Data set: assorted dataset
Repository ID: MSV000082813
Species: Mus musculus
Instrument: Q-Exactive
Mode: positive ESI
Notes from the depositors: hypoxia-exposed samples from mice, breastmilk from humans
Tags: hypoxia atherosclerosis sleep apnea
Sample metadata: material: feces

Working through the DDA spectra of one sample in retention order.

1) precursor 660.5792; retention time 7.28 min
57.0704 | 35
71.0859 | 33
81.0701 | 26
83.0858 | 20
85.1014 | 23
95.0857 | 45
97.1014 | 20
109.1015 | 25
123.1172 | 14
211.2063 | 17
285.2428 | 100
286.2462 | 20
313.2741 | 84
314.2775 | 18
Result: Ion C38H78NO7+, likely [M+NH4]+ of C38H74O7; structure open. Likely class: Glycerolipids. (p = 0.95).
Peak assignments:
  57.0704: C4H9+
  71.0859: C5H11+
  81.0701: C6H9+
  83.0858: C6H11+
  85.1014: C6H13+
  95.0857: C7H11+
  97.1014: C7H13+
  109.1015: C8H13+
  123.1172: C9H15+
  211.2063: C14H27O+
  285.2428: C17H33O3+
  313.2741: C19H37O3+

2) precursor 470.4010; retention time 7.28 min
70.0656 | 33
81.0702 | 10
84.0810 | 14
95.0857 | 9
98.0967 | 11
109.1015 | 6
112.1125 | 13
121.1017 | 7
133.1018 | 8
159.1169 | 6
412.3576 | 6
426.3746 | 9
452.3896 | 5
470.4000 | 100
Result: Best ion formula, uncertain: C31H52NO2+. (p = 0.74).
Peak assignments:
  70.0656: C4H8N+
  81.0702: C6H9+
  84.0810: C5H10N+
  95.0857: C7H11+
  98.0967: C6H12N+
  109.1015: C8H13+
  112.1125: C7H14N+
  133.1018: C10H13+
  159.1169: C12H15+
  412.3576: C28H46NO+ (C3H6O lost)
  426.3746: C29H48NO+ (C2H4O lost)
  452.3896: C31H50NO+ (H2O lost)
  470.4000: precursor

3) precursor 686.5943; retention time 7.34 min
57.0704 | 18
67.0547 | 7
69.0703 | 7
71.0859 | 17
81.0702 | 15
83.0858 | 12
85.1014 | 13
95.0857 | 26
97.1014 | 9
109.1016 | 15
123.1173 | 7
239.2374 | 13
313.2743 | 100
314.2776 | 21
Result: Best ion formula, uncertain: C40H80NO7+. (p = 0.85).
Peak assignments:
  57.0704: C4H9+
  67.0547: C5H7+
  69.0703: C5H9+
  71.0859: C5H11+
  81.0702: C6H9+
  83.0858: C6H11+
  85.1014: C6H13+
  95.0857: C7H11+
  97.1014: C7H13+
  109.1016: C8H13+
  123.1173: C9H15+
  239.2374: C16H31O+
  313.2743: C19H37O3+

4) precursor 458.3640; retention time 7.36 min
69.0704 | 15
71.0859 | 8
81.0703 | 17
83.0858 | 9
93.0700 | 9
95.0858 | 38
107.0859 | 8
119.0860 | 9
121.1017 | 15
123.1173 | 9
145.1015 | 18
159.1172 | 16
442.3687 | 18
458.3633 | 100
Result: The ion is C29H48NO3+. (p = 0.96).
Peak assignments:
  69.0704: C5H9+
  71.0859: C5H11+
  81.0703: C6H9+
  83.0858: C6H11+
  93.0700: C7H9+
  95.0858: C7H11+
  107.0859: C8H11+
  119.0860: C9H11+
  123.1173: C9H15+
  145.1015: C11H13+
  159.1172: C12H15+
  458.3633: precursor

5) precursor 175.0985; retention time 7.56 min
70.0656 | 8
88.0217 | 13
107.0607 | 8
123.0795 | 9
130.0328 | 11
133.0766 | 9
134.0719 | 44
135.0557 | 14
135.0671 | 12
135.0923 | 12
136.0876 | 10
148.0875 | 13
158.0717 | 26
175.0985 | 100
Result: The ion is C9H11N4+. (p = 0.91).
Peak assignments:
  70.0656: C4H8N+
  107.0607: C6H7N2+ (C3H4N2 lost)
  123.0795: C6H9N3+•
  133.0766: C8H9N2+ (CH2N2 lost)
  134.0719: C7H8N3+ (C2H3N lost)
  135.0671: C6H7N4+ (C3H4 lost)
  135.0923: C8H11N2+ (CN2 lost)
  136.0876: C7H10N3+ (C2HN lost)
  148.0875: C8H10N3+ (HCN lost)
  158.0717: C9H8N3+ (NH3 lost)
  175.0985: precursor

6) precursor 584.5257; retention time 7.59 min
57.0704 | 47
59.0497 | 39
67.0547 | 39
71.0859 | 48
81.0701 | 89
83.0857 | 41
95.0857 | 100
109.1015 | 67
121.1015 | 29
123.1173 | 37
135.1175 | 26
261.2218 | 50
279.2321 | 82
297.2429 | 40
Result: Ion C35H70NO5+, likely [M+NH4]+ of C35H66O5; structure open. (p = 0.92).
Peak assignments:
  57.0704: C4H9+
  59.0497: C3H7O+
  67.0547: C5H7+
  71.0859: C5H11+
  81.0701: C6H9+
  83.0857: C6H11+
  95.0857: C7H11+
  109.1015: C8H13+
  123.1173: C9H15+
  135.1175: C10H15+
  261.2218: C18H29O+
  279.2321: C18H31O2+
  297.2429: C18H33O3+

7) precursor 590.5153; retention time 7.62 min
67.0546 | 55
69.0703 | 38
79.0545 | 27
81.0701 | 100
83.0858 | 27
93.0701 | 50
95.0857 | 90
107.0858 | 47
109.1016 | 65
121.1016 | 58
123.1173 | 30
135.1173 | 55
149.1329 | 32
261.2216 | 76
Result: Ion C37H68NO4+, likely [M+NH4]+ of C37H64O4; structure open. (p = 0.81).
Peak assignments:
  67.0546: C5H7+
  69.0703: C5H9+
  79.0545: C6H7+
  81.0701: C6H9+
  83.0858: C6H11+
  93.0701: C7H9+
  95.0857: C7H11+
  107.0858: C8H11+
  109.1016: C8H13+
  123.1173: C9H15+
  135.1173: C10H15+
  149.1329: C11H17+
  261.2216: C18H29O+

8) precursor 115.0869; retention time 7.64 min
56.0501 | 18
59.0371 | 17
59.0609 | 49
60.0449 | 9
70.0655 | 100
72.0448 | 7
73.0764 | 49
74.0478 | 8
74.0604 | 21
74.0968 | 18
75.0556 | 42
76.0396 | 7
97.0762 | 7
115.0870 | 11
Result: Ion C5H11N2O+, likely [M+H]+ of C5H10N2O; structure open. (p = 0.86).
Peak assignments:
  56.0501: C3H6N+ (C2H5NO lost)
  59.0609: C2H7N2+ (C3H4O lost)
  60.0449: C2H6NO+ (C3H5N lost)
  70.0655: C4H8N+ (CH3NO lost)
  72.0448: C3H6NO+ (C2H5N lost)
  73.0764: C3H9N2+ (C2H2O lost)
  74.0604: C3H8NO+ (C2H3N lost)
  75.0556: C2H7N2O+ (C3H4 lost)
  97.0762: C5H9N2+ (H2O lost)
  115.0870: precursor

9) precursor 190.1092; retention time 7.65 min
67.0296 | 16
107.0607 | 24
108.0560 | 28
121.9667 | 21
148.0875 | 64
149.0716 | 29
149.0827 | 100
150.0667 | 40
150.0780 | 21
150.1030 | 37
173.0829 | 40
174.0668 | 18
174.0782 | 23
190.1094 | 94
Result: Best ion formula, uncertain: C9H12N5+. (p = 0.59).
Peak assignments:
  67.0296: C3H3N2+
  107.0607: C6H7N2+ (C3H5N3 lost)
  108.0560: C5H6N3+ (C4H6N2 lost)
  148.0875: C8H10N3+ (CH2N2 lost)
  149.0827: C7H9N4+ (C2H3N lost)
  150.0780: C6H8N5+ (C3H4 lost)
  150.1030: C8H12N3+ (CN2 lost)
  173.0829: C9H9N4+ (NH3 lost)
  174.0782: C8H8N5+ (CH4 lost)
  190.1094: precursor

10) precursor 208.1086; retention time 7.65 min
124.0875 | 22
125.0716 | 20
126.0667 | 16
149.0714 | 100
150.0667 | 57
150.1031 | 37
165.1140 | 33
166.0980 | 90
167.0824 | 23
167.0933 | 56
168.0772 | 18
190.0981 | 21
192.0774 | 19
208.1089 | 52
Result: The ion is C10H14N3O2+. (p = 0.90).
Peak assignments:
  124.0875: C6H10N3+ (C4H4O2 lost)
  125.0716: C6H9N2O+ (C4H5NO lost)
  126.0667: C5H8N3O+ (C5H6O lost)
  149.0714: C8H9N2O+ (C2H5NO lost)
  150.0667: C7H8N3O+ (C3H6O lost)
  150.1031: C8H12N3+ (C2H2O2 lost)
  166.0980: C8H12N3O+ (C2H2O lost)
  167.0824: C8H11N2O2+ (C2H3N lost)
  168.0772: C7H10N3O2+ (C3H4 lost)
  190.0981: C10H12N3O+ (H2O lost)
  192.0774: C9H10N3O2+ (CH4 lost)
  208.1089: precursor

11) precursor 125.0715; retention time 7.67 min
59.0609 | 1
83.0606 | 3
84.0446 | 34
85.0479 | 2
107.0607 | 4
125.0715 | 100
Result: The ion is C6H9N2O+. (p = 1.00).
Peak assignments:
  83.0606: C4H7N2+ (C2H2O lost)
  84.0446: C4H6NO+ (C2H3N lost)
  107.0607: C6H7N2+ (H2O lost)
  125.0715: precursor

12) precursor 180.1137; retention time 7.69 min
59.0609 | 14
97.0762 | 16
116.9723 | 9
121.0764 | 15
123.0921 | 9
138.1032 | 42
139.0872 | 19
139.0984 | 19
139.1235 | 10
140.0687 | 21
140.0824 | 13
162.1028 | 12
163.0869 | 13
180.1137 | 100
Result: The ion is C9H14N3O+. (p = 0.99).
Peak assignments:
  59.0609: C2H7N2+
  97.0762: C5H9N2+ (C4H5NO lost)
  121.0764: C7H9N2+ (C2H5NO lost)
  123.0921: C7H11N2+ (C2H3NO lost)
  138.1032: C7H12N3+ (C2H2O lost)
  139.0872: C7H11N2O+ (C2H3N lost)
  140.0824: C6H10N3O+ (C3H4 lost)
  162.1028: C9H12N3+ (H2O lost)
  163.0869: C9H11N2O+ (NH3 lost)
  180.1137: precursor

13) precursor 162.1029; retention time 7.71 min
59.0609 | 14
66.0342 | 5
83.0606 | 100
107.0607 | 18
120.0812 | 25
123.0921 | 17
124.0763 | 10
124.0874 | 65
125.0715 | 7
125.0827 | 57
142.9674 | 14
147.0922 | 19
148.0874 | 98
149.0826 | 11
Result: The ion is C9H12N3+. (p = 0.92).
Peak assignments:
  59.0609: C2H7N2+
  66.0342: C4H4N+ (C5H8N2 lost)
  83.0606: C4H7N2+ (C5H5N lost)
  107.0607: C6H7N2+ (C3H5N lost)
  120.0812: C8H10N+ (CH2N2 lost)
  123.0921: C7H11N2+ (C2HN lost)
  124.0874: C6H10N3+ (C3H2 lost)
  148.0874: C8H10N3+ (CH2 lost)
